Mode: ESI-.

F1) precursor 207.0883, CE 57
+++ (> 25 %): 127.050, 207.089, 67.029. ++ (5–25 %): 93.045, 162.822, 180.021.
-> Likely formula C9H12N4O2 ([M-H]-, ion C9H11N4O2-). Estimated probability 0.95. tR 2.3 min.
Peaks:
- 207.089 C9H11N4O2- (precursor)
- 127.050 C5H7N2O2-
- 93.045 C5H5N2-
- 67.029 C3H3N2-

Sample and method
Acquired on: Thermo Q Exactive HF hybrid Orbitrap
Sample metadata: run type: medium control; material: bacterial growth medium; medium: Brain Heart Infusion; treatment: Linopirdinedihydrochloride; dose: 20 µM; chromatography: HILIC; ACQUITY UPLC BEH Amide (150 x 2.1mm,1.7um)
Data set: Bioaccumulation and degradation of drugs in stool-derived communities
